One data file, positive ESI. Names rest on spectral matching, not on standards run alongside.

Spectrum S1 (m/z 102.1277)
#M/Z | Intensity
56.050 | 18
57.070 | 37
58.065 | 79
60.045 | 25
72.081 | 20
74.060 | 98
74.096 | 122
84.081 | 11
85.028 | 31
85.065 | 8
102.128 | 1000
Composition C6H16N+; not identified further. May be an in-source fragment. Confidence 1.00. Eluted at 651 s.
Peak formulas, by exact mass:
m/z 57.070 C4H9+ (C2H7N lost)
m/z 58.065 C3H8N+ (C3H8 lost)
m/z 72.081 C4H10N+ (C2H6 lost)
m/z 74.096 C4H12N+ (C2H4 lost)
m/z 102.128 C6H16N+ precursor

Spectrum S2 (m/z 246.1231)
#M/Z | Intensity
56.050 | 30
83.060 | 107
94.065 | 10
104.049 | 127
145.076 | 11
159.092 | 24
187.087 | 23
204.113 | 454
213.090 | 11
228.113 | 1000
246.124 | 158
Level 2: 4-Acetamidoantipyrine | C13H15N3O2 | [M+H]+ | CC(=O)Nc1c(C)n(C)n(-c2ccccc2)c1=O. Eluted at 652 s.
Peak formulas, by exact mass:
m/z 56.050 C3H6N+ (C10H10N2O2 lost)
m/z 83.060 C4H7N2+ (C9H9NO2 lost)
m/z 94.065 C6H8N+ (C7H8N2O2 lost)
m/z 104.049 C7H6N+ (C6H10N2O2 lost)
m/z 159.092 C10H11N2+ (C3H5NO2 lost)
m/z 187.087 C11H11N2O+ (C2H5NO lost)
m/z 204.113 C11H14N3O+ (C2H2O lost)
m/z 228.113 C13H14N3O+ (H2O lost)
m/z 246.124 C13H16N3O2+ precursor

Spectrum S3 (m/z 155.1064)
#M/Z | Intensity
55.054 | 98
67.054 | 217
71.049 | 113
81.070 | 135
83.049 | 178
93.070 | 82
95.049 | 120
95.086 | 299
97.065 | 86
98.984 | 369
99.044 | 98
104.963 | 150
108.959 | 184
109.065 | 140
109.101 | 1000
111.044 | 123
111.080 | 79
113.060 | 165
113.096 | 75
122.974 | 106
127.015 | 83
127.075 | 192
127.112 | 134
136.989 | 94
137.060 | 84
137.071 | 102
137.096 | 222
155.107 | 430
Likely formula C9H14O2 ([M+H]+, ion C9H15O2+). Confidence 0.91. Eluted at 655 s.
Peak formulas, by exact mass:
m/z 55.054 C4H7+ (C5H8O2 lost)
m/z 67.054 C5H7+ (C4H8O2 lost)
m/z 71.049 C4H7O+ (C5H8O lost)
m/z 81.070 C6H9+ (C3H6O2 lost)
m/z 83.049 C5H7O+ (C4H8O lost)
m/z 93.070 C7H9+ (C2H6O2 lost)
m/z 95.049 C6H7O+ (C3H8O lost)
m/z 95.086 C7H11+ (C2H4O2 lost)
m/z 97.065 C6H9O+ (C3H6O lost)
m/z 99.044 C5H7O2+ (C4H8 lost)
m/z 109.065 C7H9O+ (C2H6O lost)
m/z 109.101 C8H13+ (CH2O2 lost)
m/z 111.044 C6H7O2+ (C3H8 lost)
m/z 111.080 C7H11O+ (C2H4O lost)
m/z 113.060 C6H9O2+ (C3H6 lost)
m/z 113.096 C7H13O+ (C2H2O lost)
m/z 127.075 C7H11O2+ (C2H4 lost)
m/z 127.112 C8H15O+ (CO lost)
m/z 137.096 C9H13O+ (H2O lost)
m/z 155.107 C9H15O2+ precursor

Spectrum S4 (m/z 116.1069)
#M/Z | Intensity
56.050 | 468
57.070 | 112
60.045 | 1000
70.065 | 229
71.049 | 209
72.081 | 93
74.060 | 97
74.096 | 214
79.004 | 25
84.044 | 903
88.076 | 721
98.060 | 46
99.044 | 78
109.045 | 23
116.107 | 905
Composition C6H14NO+; not identified further. Confidence 1.00. Eluted at 660 s.
Peak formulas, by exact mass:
m/z 56.050 C3H6N+ (C3H8O lost)
m/z 57.070 C4H9+ (C2H5NO lost)
m/z 60.045 C2H6NO+ (C4H8 lost)
m/z 70.065 C4H8N+ (C2H6O lost)
m/z 71.049 C4H7O+ (C2H7N lost)
m/z 72.081 C4H10N+ (C2H4O lost)
m/z 74.060 C3H8NO+ (C3H6 lost)
m/z 74.096 C4H12N+ (C2H2O lost)
m/z 88.076 C4H10NO+ (C2H4 lost)
m/z 116.107 C6H14NO+ precursor

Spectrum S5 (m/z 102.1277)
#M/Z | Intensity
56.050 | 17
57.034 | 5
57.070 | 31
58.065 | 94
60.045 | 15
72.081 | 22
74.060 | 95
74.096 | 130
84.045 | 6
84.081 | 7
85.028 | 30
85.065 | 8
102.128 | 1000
Composition C6H16N+; not identified further. May be an in-source fragment. Confidence 1.00. Eluted at 673 s.
Peak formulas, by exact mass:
m/z 57.070 C4H9+ (C2H7N lost)
m/z 58.065 C3H8N+ (C3H8 lost)
m/z 72.081 C4H10N+ (C2H6 lost)
m/z 74.096 C4H12N+ (C2H4 lost)
m/z 102.128 C6H16N+ precursor

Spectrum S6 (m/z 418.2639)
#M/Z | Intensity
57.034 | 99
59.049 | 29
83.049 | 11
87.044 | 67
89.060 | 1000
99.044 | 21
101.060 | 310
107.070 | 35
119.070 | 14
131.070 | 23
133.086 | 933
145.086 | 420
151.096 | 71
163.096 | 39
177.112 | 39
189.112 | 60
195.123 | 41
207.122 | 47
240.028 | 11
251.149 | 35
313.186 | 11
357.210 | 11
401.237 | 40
Likely formula C17H36O10 ([M+NH4]+, ion C17H40NO10+). Confidence 0.99. Eluted at 673 s.
Peak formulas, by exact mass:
m/z 57.034 C3H5O+
m/z 87.044 C4H7O2+
m/z 89.060 C4H9O2+
m/z 101.060 C5H9O2+
m/z 133.086 C6H13O3+
m/z 145.086 C7H13O3+
m/z 151.096 C6H15O4+
m/z 189.112 C9H17O4+
m/z 195.123 C8H19O5+
m/z 207.122 C9H19O5+
Structure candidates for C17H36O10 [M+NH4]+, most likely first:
0.08 OCCOCCOCCOCCOCCOCC(O)COCCOCCO (in silico)
0.07 OCCOCCOCCOCCOCC(O)COCCOCCOCCO (in silico)
0.85 something else

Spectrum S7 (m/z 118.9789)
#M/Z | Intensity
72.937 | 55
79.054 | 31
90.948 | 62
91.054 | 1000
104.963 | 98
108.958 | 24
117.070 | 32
No confident match or formula. Eluted at 680 s.

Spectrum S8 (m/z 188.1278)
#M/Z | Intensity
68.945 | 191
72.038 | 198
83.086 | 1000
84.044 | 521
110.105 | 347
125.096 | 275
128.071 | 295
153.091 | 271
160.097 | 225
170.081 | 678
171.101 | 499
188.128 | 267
Composition C9H18NO3+; not identified further. Confidence 0.98. Eluted at 689 s.
Peak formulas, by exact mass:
m/z 83.086 C6H11+ (C3H7NO3 lost)
m/z 84.044 C4H6NO+ (C5H12O2 lost)
m/z 125.096 C8H13O+ (CH5NO2 lost)
m/z 128.071 C6H10NO2+ (C3H8O lost)
m/z 153.091 C9H13O2+ (H2O + NH3 lost)
m/z 160.097 C7H14NO3+ (C2H4 lost)
m/z 171.101 C9H15O3+ (NH3 lost)
m/z 188.128 C9H18NO3+ precursor

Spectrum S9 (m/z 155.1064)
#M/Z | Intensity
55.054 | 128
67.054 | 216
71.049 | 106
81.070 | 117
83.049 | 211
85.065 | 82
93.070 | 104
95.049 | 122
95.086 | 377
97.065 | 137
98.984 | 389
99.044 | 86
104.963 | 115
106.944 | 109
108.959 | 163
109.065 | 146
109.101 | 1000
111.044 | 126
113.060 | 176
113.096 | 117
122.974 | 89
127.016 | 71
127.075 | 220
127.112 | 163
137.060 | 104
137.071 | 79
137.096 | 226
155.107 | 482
Likely formula C9H14O2 ([M+H]+, ion C9H15O2+). Confidence 0.91. Eluted at 697 s.
Peak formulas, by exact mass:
m/z 55.054 C4H7+ (C5H8O2 lost)
m/z 67.054 C5H7+ (C4H8O2 lost)
m/z 71.049 C4H7O+ (C5H8O lost)
m/z 81.070 C6H9+ (C3H6O2 lost)
m/z 83.049 C5H7O+ (C4H8O lost)
m/z 85.065 C5H9O+ (C4H6O lost)
m/z 93.070 C7H9+ (C2H6O2 lost)
m/z 95.049 C6H7O+ (C3H8O lost)
m/z 95.086 C7H11+ (C2H4O2 lost)
m/z 97.065 C6H9O+ (C3H6O lost)
m/z 99.044 C5H7O2+ (C4H8 lost)
m/z 109.065 C7H9O+ (C2H6O lost)
m/z 109.101 C8H13+ (CH2O2 lost)
m/z 111.044 C6H7O2+ (C3H8 lost)
m/z 113.060 C6H9O2+ (C3H6 lost)
m/z 113.096 C7H13O+ (C2H2O lost)
m/z 127.075 C7H11O2+ (C2H4 lost)
m/z 127.112 C8H15O+ (CO lost)
m/z 137.096 C9H13O+ (H2O lost)
m/z 155.107 C9H15O2+ precursor

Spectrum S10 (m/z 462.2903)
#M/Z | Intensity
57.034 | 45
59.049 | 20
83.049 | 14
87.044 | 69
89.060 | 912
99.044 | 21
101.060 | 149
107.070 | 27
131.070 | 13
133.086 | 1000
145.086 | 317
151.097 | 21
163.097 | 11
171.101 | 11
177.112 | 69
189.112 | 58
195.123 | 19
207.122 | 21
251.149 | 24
Likely formula C19H40O11 ([M+NH4]+, ion C19H44NO11+). Confidence 0.99. Eluted at 698 s.
Peak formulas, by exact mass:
m/z 57.034 C3H5O+
m/z 87.044 C4H7O2+
m/z 89.060 C4H9O2+
m/z 101.060 C5H9O2+
m/z 133.086 C6H13O3+
m/z 145.086 C7H13O3+
m/z 177.112 C8H17O4+
m/z 189.112 C9H17O4+
Structure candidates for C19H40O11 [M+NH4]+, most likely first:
0.06 OCCOCCOCCOCCOCC(O)COCCOCCOCCOCCO (in silico)
0.05 OCCOCCOCCOCCOCCOCC(O)COCCOCCOCCO (in silico)
0.89 something else

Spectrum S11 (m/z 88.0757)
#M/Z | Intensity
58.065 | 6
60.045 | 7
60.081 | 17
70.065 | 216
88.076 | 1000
Likely formula C4H9NO ([M+H]+, ion C4H10NO+). Confidence 0.92. Eluted at 701 s.
Peak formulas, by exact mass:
m/z 60.081 C3H10N+ (CO lost)
m/z 70.065 C4H8N+ (H2O lost)
m/z 88.076 C4H10NO+ precursor
Structure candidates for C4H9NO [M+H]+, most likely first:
0.15 3-ethylaziridin-2-ol, CCC1NC1O
0.11 3-amino-2-methylprop-2-en-1-ol, CC(=CN)CO
0.10 (1-methylaziridin-2-yl)methanol, CN1CC1CO
0.05 2-(1-Aziridinyl)ethanol, OCCN1CC1
0.59 something else

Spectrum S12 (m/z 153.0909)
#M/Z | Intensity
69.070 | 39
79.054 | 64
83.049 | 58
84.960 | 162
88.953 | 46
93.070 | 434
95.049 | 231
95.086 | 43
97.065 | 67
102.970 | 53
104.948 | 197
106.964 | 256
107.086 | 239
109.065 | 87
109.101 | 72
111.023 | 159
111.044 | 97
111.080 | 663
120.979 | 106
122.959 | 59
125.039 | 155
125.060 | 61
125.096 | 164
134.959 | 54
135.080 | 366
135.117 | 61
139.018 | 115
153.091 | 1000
Composition C9H13O2+; not identified further. Confidence 0.96. Eluted at 702 s.
Peak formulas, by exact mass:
m/z 69.070 C5H9+ (C4H4O2 lost)
m/z 79.054 C6H7+ (C3H6O2 lost)
m/z 83.049 C5H7O+ (C4H6O lost)
m/z 93.070 C7H9+ (C2H4O2 lost)
m/z 95.049 C6H7O+ (C3H6O lost)
m/z 95.086 C7H11+ (C2H2O2 lost)
m/z 97.065 C6H9O+ (C3H4O lost)
m/z 107.086 C8H11+ (CH2O2 lost)
m/z 109.065 C7H9O+ (C2H4O lost)
m/z 109.101 C8H13+ (CO2 lost)
m/z 111.044 C6H7O2+ (C3H6 lost)
m/z 111.080 C7H11O+ (C2H2O lost)
m/z 125.060 C7H9O2+ (C2H4 lost)
m/z 125.096 C8H13O+ (CO lost)
m/z 135.080 C9H11O+ (H2O lost)
m/z 153.091 C9H13O2+ precursor

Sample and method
MS platform: Q Exactive HF
Preparation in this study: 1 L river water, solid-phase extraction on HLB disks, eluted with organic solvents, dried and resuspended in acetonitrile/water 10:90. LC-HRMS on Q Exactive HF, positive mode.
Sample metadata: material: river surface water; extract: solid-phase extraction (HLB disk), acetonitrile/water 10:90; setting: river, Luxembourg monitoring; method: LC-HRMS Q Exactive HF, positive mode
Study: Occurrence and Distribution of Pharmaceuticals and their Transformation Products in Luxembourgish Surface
